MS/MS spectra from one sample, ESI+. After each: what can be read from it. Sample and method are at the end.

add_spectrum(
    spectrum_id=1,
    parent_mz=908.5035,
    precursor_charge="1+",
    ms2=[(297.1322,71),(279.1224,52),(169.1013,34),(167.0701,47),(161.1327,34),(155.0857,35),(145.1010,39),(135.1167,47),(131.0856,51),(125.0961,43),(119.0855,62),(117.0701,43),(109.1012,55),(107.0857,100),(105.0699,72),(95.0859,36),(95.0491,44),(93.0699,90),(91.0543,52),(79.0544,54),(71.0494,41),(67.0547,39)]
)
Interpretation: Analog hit: Nystatin | CC1C=CC=CCCC=CC=CC=CC=CC(OC2OC(C)C(O)C(N)C2O)CC2OC(O)(CC(O)C(O)CCC(O)CC(O)CC(O)CC(=O)OC(C)C(C)C1O)CC(O)C2C(=O)O | [M+H]+ | delta -18.0106 | -H2O. Ion formula C47H74NO16+. Reads as water lost: an anhydro form, or an in-source dehydration ion of the same compound. RT 2.9 min.
Peak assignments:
67.0547 C5H7+
71.0494 C4H7O+
79.0544 C6H7+
91.0543 C7H7+
93.0699 C7H9+
95.0491 C6H7O+
95.0859 C7H11+
105.0699 C8H9+
107.0857 C8H11+
109.1012 C8H13+
117.0701 C9H9+
119.0855 C9H11+
131.0856 C10H11+
135.1167 C10H15+
145.1010 C11H13+
155.0857 C12H11+
161.1327 C12H17+
167.0701 C9H11O3+
169.1013 C13H13+
279.1224 C15H19O5+
297.1322 C15H21O6+

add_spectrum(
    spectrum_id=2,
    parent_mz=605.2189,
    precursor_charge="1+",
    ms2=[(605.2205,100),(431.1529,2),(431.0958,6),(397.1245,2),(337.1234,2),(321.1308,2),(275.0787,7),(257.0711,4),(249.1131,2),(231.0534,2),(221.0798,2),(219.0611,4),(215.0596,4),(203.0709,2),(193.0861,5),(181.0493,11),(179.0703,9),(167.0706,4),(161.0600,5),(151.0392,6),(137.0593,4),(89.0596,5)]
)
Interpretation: Ion C28H38NaO13+, likely [M+Na]+ of C28H38O13; structure open. (p = 0.92). RT 2.0 min.
Ranked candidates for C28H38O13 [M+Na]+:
Lyoniresinol 9'-glucoside, COc1cc(C2c3c(cc(OC)c(O)c3OC)CC(CO)C2COC2OC(CO)C(O)C(O)C2O)cc(OC)c1O: 0.25
COc1cc(C2c3c(cc(OC)c(O)c3OC)CC(CO)C2C2(OC)OC(CO)C(O)C(O)C2O)cc(OC)c1O: 0.09
Lyoniresinol 9-glucoside, COc1cc(C2c3c(cc(OC)c(O)c3OC)CC(COC3OC(CO)C(O)C(O)C3O)C2CO)cc(OC)c1O: 0.04
none of these: 0.62
Peak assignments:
89.0596 C4H9O2+
137.0593 C8H9O2+
151.0392 C8H7O3+
161.0600 C10H9O2+
167.0706 C9H11O3+
179.0703 C10H11O3+
181.0493 C9H9O4+
193.0861 C11H13O3+
203.0709 C12H11O3+
249.1131 C14H17O4+
321.1308 C15H22NaO6+
397.1245 C20H22NaO7+
431.0958 C19H20NaO10+
605.2205 precursor

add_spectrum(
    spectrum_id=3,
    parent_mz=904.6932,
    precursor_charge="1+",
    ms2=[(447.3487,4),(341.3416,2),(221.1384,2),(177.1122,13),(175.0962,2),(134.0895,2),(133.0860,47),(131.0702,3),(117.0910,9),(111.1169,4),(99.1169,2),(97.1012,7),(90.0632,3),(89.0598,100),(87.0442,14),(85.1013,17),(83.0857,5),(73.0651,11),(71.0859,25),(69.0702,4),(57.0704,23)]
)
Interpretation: Ion C46H98NO15+, likely [M+NH4]+ of C46H94O15; structure open. Likely class: Organooxygen compounds. (p = 0.94). RT 5.7 min.
Ranked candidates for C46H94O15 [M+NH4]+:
CCCCCCCCCCCCCCCCCCOCCOCCOCCOCCOCCOCCOCCOCCOCCOCCOCCOCCOCCOCCO: 0.49
none of these: 0.51
Peak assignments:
57.0704 C4H9+
71.0859 C5H11+
73.0651 C4H9O+
83.0857 C6H11+
85.1013 C6H13+
87.0442 C4H7O2+
89.0598 C4H9O2+
97.1012 C7H13+
117.0910 C6H13O2+
133.0860 C6H13O3+
177.1122 C8H17O4+

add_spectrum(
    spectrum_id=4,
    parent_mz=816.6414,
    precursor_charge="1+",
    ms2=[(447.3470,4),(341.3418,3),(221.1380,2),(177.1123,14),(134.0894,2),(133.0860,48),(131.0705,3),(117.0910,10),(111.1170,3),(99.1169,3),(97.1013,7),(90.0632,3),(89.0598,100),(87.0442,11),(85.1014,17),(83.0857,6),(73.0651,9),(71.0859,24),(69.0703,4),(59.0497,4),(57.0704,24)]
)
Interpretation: Ion C42H90NO13+, likely [M+NH4]+ of C42H86O13; structure open. Likely class: Organooxygen compounds. (p = 0.98). RT 5.8 min.
Ranked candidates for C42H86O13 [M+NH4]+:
CCCCCCCCCCCCCCCCCCOCCOCCOCCOCCOCCOCCOCCOCCOCCOCCOCCOCCO: 0.49
none of these: 0.51
Peak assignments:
57.0704 C4H9+
59.0497 C3H7O+
69.0703 C5H9+
71.0859 C5H11+
73.0651 C4H9O+
83.0857 C6H11+
85.1014 C6H13+
87.0442 C4H7O2+
89.0598 C4H9O2+
97.1013 C7H13+
117.0910 C6H13O2+
133.0860 C6H13O3+
177.1123 C8H17O4+

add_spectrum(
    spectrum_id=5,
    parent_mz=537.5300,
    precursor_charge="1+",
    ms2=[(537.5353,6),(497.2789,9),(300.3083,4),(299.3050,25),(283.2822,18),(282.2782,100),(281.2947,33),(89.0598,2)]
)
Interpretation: Unknown. RT 5.4 min.

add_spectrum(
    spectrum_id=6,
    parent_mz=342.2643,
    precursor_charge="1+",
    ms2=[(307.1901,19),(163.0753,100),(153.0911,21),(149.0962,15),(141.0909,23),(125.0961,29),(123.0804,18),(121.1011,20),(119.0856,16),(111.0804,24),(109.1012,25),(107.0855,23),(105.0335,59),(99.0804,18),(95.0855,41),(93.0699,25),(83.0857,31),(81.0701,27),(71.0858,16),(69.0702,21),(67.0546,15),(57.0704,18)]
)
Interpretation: Composition C19H36NO4+; not identified further. (p = 0.93). RT 3.5 min.
Peak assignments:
57.0704 C4H9+
67.0546 C5H7+
69.0702 C5H9+
71.0858 C5H11+
81.0701 C6H9+
83.0857 C6H11+
93.0699 C7H9+
95.0855 C7H11+
99.0804 C6H11O+
105.0335 C7H5O+
107.0855 C8H11+
109.1012 C8H13+
111.0804 C7H11O+
119.0856 C9H11+
121.1011 C9H13+
123.0804 C8H11O+
125.0961 C8H13O+
141.0909 C8H13O2+
149.0962 C10H13O+
153.0911 C9H13O2+
163.0753 C10H11O2+

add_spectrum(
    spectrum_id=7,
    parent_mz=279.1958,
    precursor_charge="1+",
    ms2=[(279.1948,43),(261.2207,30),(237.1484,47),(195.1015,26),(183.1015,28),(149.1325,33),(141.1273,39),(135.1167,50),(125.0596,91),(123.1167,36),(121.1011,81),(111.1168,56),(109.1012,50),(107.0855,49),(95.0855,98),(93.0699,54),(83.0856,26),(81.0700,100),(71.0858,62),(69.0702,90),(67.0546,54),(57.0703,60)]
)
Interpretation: Level 3: related to FA 18:4, with +O -CH2 (+1.9793 Da). So [M+H]+ of C17H26O3. The link is tentative. RT 3.5 min.
Peak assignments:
57.0703 C4H9+
67.0546 C5H7+
69.0702 C5H9+
71.0858 C5H11+
81.0700 C6H9+
83.0856 C6H11+
93.0699 C7H9+
95.0855 C7H11+
107.0855 C8H11+
109.1012 C8H13+
121.1011 C9H13+
123.1167 C9H15+
125.0596 C7H9O2+
135.1167 C10H15+
149.1325 C11H17+
237.1484 C14H21O3+ (loss of C3H6)
279.1948 precursor

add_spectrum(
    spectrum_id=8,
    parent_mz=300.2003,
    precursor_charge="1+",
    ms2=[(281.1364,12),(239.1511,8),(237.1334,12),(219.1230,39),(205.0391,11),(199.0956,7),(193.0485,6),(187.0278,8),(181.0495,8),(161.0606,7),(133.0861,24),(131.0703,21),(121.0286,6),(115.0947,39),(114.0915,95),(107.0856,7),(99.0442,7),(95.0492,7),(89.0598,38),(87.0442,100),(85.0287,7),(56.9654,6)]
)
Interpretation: Composition C12H30NO7+; not identified further. Likely class: Organooxygen compounds. (p = 1.00). RT 1.1 min.
Peak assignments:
85.0287 C4H5O2+
87.0442 C4H7O2+
89.0598 C4H9O2+
95.0492 C6H7O+
99.0442 C5H7O2+
107.0856 C8H11+
121.0286 C7H5O2+
131.0703 C6H11O3+
133.0861 C6H13O3+
219.1230 C10H19O5+ (loss of C2H11NO2)
237.1334 C10H21O6+ (loss of C2H9NO)

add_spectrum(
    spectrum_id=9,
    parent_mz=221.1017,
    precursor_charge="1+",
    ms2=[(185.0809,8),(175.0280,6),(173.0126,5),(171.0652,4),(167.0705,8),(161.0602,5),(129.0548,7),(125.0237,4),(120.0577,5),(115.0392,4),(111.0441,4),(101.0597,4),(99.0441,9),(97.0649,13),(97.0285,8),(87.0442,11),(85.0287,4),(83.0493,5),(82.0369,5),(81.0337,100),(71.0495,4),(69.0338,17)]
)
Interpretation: Ion C9H17O6+, likely [M+H]+ of C9H16O6; structure open. (p = 0.91). RT 0.5 min.
Peak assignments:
69.0338 C4H5O+
81.0337 C5H5O+
83.0493 C5H7O+
85.0287 C4H5O2+
87.0442 C4H7O2+
97.0285 C5H5O2+
97.0649 C6H9O+
99.0441 C5H7O2+
115.0392 C5H7O3+
125.0237 C6H5O3+ (loss of C3H12O3)
129.0548 C6H9O3+ (loss of C3H8O3)
167.0705 C9H11O3+ (loss of 3 H2O)
171.0652 C8H11O4+ (loss of CH6O2)
185.0809 C9H13O4+ (loss of 2 H2O)

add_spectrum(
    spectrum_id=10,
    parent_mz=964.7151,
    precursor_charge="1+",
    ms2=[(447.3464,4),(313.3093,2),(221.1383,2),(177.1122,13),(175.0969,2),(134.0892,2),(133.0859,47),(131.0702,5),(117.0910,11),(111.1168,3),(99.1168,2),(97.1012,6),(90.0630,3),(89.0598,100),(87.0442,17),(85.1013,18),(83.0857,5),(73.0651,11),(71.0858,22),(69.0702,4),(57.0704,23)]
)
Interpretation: Ion C48H102NO17+, likely [M+NH4]+ of C48H98O17; structure open. (p = 0.96). RT 5.4 min.
Ranked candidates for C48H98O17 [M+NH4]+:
CCCCCCCCCCCCCCCCOCCOCCOCCOCCOCCOCCOCCOCCOCCOCCOCCOCCOCCOCCOCCOCCO: 0.30
none of these: 0.70
Peak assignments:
57.0704 C4H9+
69.0702 C5H9+
71.0858 C5H11+
73.0651 C4H9O+
83.0857 C6H11+
85.1013 C6H13+
87.0442 C4H7O2+
89.0598 C4H9O2+
97.1012 C7H13+
117.0910 C6H13O2+
131.0702 C6H11O3+
133.0859 C6H13O3+
177.1122 C8H17O4+
447.3464 C28H47O4+

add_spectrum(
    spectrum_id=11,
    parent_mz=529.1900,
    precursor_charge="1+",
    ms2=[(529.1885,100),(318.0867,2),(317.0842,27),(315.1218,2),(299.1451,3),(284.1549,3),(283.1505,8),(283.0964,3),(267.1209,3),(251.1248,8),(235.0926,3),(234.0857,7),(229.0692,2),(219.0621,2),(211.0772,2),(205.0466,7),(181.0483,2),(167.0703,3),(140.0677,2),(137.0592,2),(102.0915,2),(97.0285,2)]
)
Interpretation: Ion C22H34NaO13+, likely [M+Na]+ of C22H34O13; structure open. (p = 0.96). RT 1.7 min.
Peak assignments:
97.0285 C5H5O2+
137.0592 C8H9O2+
167.0703 C9H11O3+
181.0483 C7H10NaO4+
205.0466 C9H10NaO4+
219.0621 C10H12NaO4+
234.0857 C11H15NaO4+•
235.0926 C11H16NaO4+
251.1248 C12H20NaO4+
267.1209 C12H20NaO5+
283.0964 C17H15O4+
283.1505 C13H24NaO5+
299.1451 C13H24NaO6+
315.1218 C16H20NaO5+
317.0842 C11H18NaO9+
529.1885 precursor

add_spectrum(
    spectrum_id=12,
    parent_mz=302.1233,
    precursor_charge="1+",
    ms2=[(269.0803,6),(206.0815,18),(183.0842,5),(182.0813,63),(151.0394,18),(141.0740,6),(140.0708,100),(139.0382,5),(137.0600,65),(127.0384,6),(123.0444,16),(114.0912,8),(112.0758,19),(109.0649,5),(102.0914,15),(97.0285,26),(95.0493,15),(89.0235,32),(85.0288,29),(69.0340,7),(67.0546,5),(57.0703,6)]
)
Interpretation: Ion C13H20NO7+, likely [M+H]+ of C13H19NO7; structure open. (p = 0.92). RT 1.2 min.
Ranked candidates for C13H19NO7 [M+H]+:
CCC1=C(C)C(=O)N(C2OC(CO)C(O)C(O)C2O)C1=O: 0.35
COc1ccc(NC2OC(CO)C(O)C(O)C2O)c(O)c1: 0.03
none of these: 0.62
Peak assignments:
57.0703 C4H9+
67.0546 C5H7+
69.0340 C4H5O+
85.0288 C4H5O2+
89.0235 C3H5O3+
95.0493 C6H7O+
97.0285 C5H5O2+
102.0914 C5H12NO+
109.0649 C7H9O+
112.0758 C6H10NO+
114.0912 C6H12NO+
123.0444 C7H7O2+
127.0384 C6H7O3+
137.0600 C8H9O2+
139.0382 C7H7O3+
140.0708 C7H10NO2+
151.0394 C8H7O3+
182.0813 C9H12NO3+
206.0815 C11H12NO3+ (loss of C2H8O4)

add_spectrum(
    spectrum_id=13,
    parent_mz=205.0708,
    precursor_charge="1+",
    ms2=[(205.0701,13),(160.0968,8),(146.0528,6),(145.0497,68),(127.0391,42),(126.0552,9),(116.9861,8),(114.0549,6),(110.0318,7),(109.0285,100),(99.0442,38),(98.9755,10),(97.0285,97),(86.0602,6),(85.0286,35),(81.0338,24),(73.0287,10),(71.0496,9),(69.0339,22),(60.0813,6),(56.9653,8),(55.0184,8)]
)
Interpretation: Composition C8H13O6+; not identified further. (p = 1.00). RT 0.4 min.
Peak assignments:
55.0184 C3H3O+
69.0339 C4H5O+
71.0496 C4H7O+
73.0287 C3H5O2+
81.0338 C5H5O+
85.0286 C4H5O2+
97.0285 C5H5O2+
99.0442 C5H7O2+
109.0285 C6H5O2+ (loss of C2H8O4)
127.0391 C6H7O3+ (loss of C2H6O3)
145.0497 C6H9O4+ (loss of C2H4O2)
205.0701 precursor

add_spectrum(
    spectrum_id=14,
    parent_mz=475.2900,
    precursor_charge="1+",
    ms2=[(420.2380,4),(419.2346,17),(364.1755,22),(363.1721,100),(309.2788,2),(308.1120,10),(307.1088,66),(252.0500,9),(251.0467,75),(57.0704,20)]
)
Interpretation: Not annotated. RT 5.4 min.

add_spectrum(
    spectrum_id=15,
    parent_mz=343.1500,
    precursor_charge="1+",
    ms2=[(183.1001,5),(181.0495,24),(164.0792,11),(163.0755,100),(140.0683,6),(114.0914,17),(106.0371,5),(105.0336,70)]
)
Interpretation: Composition C15H23N2O7+; not identified further. Another ion of the same compound would help confirm this. (p = 0.95). RT 1.1 min.
Peak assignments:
105.0336 C7H5O+
114.0914 C6H12NO+
163.0755 C10H11O2+
181.0495 C9H9O4+

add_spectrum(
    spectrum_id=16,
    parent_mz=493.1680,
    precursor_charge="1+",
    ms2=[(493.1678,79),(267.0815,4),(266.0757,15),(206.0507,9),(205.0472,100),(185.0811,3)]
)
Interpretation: Ion C22H30NaO11+, likely [M+Na]+ of C22H30O11; structure open. (p = 0.96). RT 1.6 min.
Ranked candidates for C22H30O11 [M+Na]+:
COc1cc(C(O)C(CO)Oc2c(OC)cc(C(O)C(O)CO)cc2OC)cc(OC)c1O (in silico): 0.18
none of these: 0.82
Peak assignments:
205.0472 C9H10NaO4+
266.0757 C11H15NaO6+•
493.1678 precursor

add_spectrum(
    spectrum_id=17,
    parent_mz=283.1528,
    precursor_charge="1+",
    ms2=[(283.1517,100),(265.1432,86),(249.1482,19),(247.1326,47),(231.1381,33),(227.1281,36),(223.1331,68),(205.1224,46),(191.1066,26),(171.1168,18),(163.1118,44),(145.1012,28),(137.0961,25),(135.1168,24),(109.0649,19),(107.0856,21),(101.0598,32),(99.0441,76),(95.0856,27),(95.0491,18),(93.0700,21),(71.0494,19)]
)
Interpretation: Not annotated. RT 2.5 min.

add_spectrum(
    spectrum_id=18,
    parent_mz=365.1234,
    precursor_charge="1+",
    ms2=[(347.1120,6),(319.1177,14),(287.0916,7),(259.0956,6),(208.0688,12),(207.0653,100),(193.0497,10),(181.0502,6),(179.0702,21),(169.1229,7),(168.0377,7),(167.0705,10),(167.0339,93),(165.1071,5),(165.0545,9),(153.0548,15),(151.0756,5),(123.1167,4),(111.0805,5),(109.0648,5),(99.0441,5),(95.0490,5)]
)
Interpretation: Best ion formula, uncertain: C18H21O8+. (p = 0.63). RT 1.9 min.
Peak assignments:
95.0490 C6H7O+
99.0441 C5H7O2+
109.0648 C7H9O+
111.0805 C7H11O+
123.1167 C9H15+
151.0756 C9H11O2+
153.0548 C8H9O3+
165.0545 C9H9O3+
167.0339 C8H7O4+
167.0705 C9H11O3+
169.1229 C10H17O2+
179.0702 C10H11O3+
181.0502 C9H9O4+
193.0497 C10H9O4+
207.0653 C11H11O4+
259.0956 C15H15O4+
287.0916 C16H15O5+ (loss of C2H6O3)
319.1177 C17H19O6+ (loss of CH2O2)
347.1120 C18H19O7+ (loss of H2O)

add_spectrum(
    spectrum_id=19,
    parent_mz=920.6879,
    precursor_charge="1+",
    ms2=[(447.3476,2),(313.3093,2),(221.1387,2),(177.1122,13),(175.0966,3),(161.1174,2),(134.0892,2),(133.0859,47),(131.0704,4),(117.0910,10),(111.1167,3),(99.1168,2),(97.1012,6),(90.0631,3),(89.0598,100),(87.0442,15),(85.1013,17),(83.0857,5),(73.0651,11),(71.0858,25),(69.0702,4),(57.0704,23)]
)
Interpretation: Ion C46H98NO16+, likely [M+NH4]+ of C46H94O16; structure open. Likely class: Organooxygen compounds. (p = 0.93). RT 5.4 min.
Peak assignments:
57.0704 C4H9+
69.0702 C5H9+
71.0858 C5H11+
73.0651 C4H9O+
83.0857 C6H11+
85.1013 C6H13+
87.0442 C4H7O2+
89.0598 C4H9O2+
97.1012 C7H13+
117.0910 C6H13O2+
133.0859 C6H13O3+
177.1122 C8H17O4+

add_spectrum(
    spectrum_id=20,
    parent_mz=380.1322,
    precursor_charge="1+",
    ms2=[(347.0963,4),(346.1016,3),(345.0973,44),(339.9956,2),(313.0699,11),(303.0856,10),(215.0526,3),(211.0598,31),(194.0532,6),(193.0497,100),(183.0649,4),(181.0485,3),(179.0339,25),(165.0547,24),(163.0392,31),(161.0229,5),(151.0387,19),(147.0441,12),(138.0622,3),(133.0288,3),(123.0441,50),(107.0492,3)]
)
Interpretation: Ion C18H22NO8+, likely [M+NH4]+ of C18H18O8; structure open. (p = 1.00). RT 0.4 min.
Ranked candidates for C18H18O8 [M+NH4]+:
COC(=O)Cc1c(O)cc(O)c2c1OC(c1ccc(O)c(O)c1)C(O)C2: 0.24
none of these: 0.76
Peak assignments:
123.0441 C7H7O2+
147.0441 C9H7O2+
151.0387 C8H7O3+
161.0229 C9H5O3+
163.0392 C9H7O3+
165.0547 C9H9O3+
179.0339 C9H7O4+
183.0649 C9H11O4+
193.0497 C10H9O4+
211.0598 C10H11O5+
303.0856 C16H15O6+ (loss of C2H7NO2)
313.0699 C17H13O6+ (loss of CH9NO2)
345.0973 C18H17O7+ (loss of H2O + NH3)

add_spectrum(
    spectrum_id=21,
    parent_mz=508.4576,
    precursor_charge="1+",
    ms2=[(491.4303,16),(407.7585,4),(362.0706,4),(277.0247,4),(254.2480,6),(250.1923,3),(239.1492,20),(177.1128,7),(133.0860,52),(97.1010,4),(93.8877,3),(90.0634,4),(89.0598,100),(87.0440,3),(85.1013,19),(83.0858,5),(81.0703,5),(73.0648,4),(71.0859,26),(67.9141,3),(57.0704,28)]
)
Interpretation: Ion C28H62NO6+, likely [M+NH4]+ of C28H58O6; structure open. Likely class: Organooxygen compounds. (p = 0.92). RT 5.8 min.
Ranked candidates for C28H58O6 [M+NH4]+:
2-[2-[2-[2-(2-octadecoxyethoxy)ethoxy]ethoxy]ethoxy]ethanol, CCCCCCCCCCCCCCCCCCOCCOCCOCCOCCOCCO: 0.49
none of these: 0.51
Peak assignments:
57.0704 C4H9+
71.0859 C5H11+
81.0703 C6H9+
83.0858 C6H11+
85.1013 C6H13+
97.1010 C7H13+
239.1492 C10H23O6+
254.2480 C16H32NO+
491.4303 C28H59O6+ (loss of NH3)

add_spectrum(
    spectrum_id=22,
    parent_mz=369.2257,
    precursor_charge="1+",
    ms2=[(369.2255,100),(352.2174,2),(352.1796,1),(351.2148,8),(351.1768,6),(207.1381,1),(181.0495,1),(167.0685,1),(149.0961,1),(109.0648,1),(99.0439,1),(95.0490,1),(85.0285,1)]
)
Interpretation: Ion C18H34NaO6+, likely [M+Na]+ of C18H34O6; structure open. (p = 0.94). RT 1.9 min.
Ranked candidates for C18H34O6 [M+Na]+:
Phloionic acid, O=C(O)CCCCCCCC(O)C(O)CCCCCCCC(=O)O: 0.14
13-(2,3-dihydroxycyclopentyl)-6,7-dihydroxytridecanoic acid, O=C(O)CCCCC(O)C(O)CCCCCCC1CCC(O)C1O: 0.03
none of these: 0.83
Peak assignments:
85.0285 C4H5O2+
95.0490 C6H7O+
99.0439 C5H7O2+
109.0648 C7H9O+
149.0961 C10H13O+
167.0685 C7H12NaO3+
351.2148 C18H32NaO5+ (loss of H2O)
369.2255 precursor

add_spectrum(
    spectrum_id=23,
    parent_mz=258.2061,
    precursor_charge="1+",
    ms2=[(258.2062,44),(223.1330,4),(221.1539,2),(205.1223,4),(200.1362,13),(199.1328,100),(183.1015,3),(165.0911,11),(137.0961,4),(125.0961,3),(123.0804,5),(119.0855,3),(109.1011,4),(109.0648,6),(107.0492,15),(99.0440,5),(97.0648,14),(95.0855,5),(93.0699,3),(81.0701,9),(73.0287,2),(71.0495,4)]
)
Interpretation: Composition C14H28NO3+; not identified further. (p = 0.95). RT 2.3 min.
Ranked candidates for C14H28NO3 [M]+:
CC(=O)CCCCCCC(=O)OCC[N+](C)(C)C (in silico): 0.12
C[N+](C)(C)CCOC(=O)CCCCCCCC=O (in silico): 0.05
none of these: 0.83
Peak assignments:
81.0701 C6H9+
95.0855 C7H11+
97.0648 C6H9O+
99.0440 C5H7O2+
107.0492 C7H7O+
109.0648 C7H9O+
123.0804 C8H11O+
137.0961 C9H13O+
199.1328 C11H19O3+ (loss of C3H9N)
258.2062 precursor

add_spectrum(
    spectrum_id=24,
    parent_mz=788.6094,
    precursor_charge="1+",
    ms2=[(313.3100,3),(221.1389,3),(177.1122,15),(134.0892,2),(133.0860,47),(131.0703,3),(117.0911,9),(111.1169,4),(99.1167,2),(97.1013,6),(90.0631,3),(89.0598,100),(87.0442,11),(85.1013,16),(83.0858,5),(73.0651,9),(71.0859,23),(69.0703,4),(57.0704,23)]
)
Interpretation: Ion C40H86NO13+, likely [M+NH4]+ of C40H82O13; structure open. Likely class: Organooxygen compounds. (p = 0.99). RT 5.4 min.
Ranked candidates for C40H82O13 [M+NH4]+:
CCCCCCCCCCCCCCCCOCCOCCOCCOCCOCCOCCOCCOCCOCCOCCOCCOCCO: 0.30
none of these: 0.70
Peak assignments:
57.0704 C4H9+
69.0703 C5H9+
71.0859 C5H11+
73.0651 C4H9O+
83.0858 C6H11+
85.1013 C6H13+
87.0442 C4H7O2+
89.0598 C4H9O2+
97.1013 C7H13+
117.0911 C6H13O2+
133.0860 C6H13O3+
177.1122 C8H17O4+

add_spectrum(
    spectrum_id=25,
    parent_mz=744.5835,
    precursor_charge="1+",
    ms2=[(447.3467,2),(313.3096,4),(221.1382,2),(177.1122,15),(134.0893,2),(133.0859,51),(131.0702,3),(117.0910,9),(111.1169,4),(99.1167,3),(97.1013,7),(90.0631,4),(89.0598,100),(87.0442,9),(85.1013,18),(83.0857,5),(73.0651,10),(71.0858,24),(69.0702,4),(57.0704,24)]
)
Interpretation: Ion C38H82NO12+, likely [M+NH4]+ of C38H78O12; structure open. Likely class: Organooxygen compounds. (p = 0.99). RT 5.4 min.
Ranked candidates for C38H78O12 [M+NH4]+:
CCCCCCCCCCCCCCCCOCCOCCOCCOCCOCCOCCOCCOCCOCCOCCOCCO: 0.44
none of these: 0.56
Peak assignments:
57.0704 C4H9+
69.0702 C5H9+
71.0858 C5H11+
73.0651 C4H9O+
83.0857 C6H11+
85.1013 C6H13+
87.0442 C4H7O2+
89.0598 C4H9O2+
97.1013 C7H13+
117.0910 C6H13O2+
133.0859 C6H13O3+
177.1122 C8H17O4+

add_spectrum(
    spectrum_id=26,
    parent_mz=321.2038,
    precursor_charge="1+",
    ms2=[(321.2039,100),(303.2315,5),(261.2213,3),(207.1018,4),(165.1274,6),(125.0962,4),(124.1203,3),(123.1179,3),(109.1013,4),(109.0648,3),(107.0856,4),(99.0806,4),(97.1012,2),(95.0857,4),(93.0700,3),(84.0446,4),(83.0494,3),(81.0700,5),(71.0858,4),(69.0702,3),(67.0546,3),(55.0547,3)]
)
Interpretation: Ion C17H30NaO4+, likely [M+Na]+ of C17H30O4; structure open. Another ion of the same compound would help confirm this. (p = 0.92). RT 3.7 min.
Peak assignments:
55.0547 C4H7+
67.0546 C5H7+
69.0702 C5H9+
71.0858 C5H11+
81.0700 C6H9+
83.0494 C5H7O+
93.0700 C7H9+
95.0857 C7H11+
97.1012 C7H13+
99.0806 C6H11O+
107.0856 C8H11+
109.0648 C7H9O+
109.1013 C8H13+
125.0962 C8H13O+
165.1274 C11H17O+
321.2039 precursor

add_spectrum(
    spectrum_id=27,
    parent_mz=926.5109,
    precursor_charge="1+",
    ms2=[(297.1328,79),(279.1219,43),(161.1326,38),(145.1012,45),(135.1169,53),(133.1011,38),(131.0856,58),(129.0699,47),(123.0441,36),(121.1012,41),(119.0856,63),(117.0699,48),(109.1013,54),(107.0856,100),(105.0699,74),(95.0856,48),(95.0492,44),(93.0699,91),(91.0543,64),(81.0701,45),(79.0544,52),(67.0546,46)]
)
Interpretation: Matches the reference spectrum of Nystatin. Formula C47H75NO17, ion [M+H]+, structure CC1C=CC=CCCC=CC=CC=CC=CC(OC2OC(C)C(O)C(N)C2O)CC2OC(O)(CC(O)C(O)CCC(O)CC(O)CC(O)CC(=O)OC(C)C(C)C1O)CC(O)C2C(=O)O. Regioisomers cannot be ruled out by MS2. Belongs to Organooxygen compounds. RT 2.9 min.
Peak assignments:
67.0546 C5H7+
79.0544 C6H7+
81.0701 C6H9+
91.0543 C7H7+
93.0699 C7H9+
95.0492 C6H7O+
95.0856 C7H11+
105.0699 C8H9+
107.0856 C8H11+
109.1013 C8H13+
117.0699 C9H9+
119.0856 C9H11+
121.1012 C9H13+
123.0441 C7H7O2+
129.0699 C10H9+
131.0856 C10H11+
133.1011 C10H13+
135.1169 C10H15+
145.1012 C11H13+
161.1326 C12H17+
279.1219 C15H19O5+
297.1328 C15H21O6+

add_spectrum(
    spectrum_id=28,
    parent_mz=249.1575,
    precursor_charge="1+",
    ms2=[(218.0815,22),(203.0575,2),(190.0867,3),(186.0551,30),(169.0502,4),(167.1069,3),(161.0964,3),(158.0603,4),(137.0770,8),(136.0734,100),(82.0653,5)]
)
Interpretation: Composition C12H22N2NaO2+; not identified further. Another ion of the same compound would help confirm this. (p = 0.96). RT 1.1 min.
Peak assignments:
82.0653 C5H8N+
136.0734 C6H11NNaO+

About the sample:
Organism: Homo sapiens
Instrument: Q Exactive
Run details: method: C18 reverse phase, positive ESI, Q Exactive; extract: ethanol-water (9:1); time: day 5; material: arm skin swab
MassIVE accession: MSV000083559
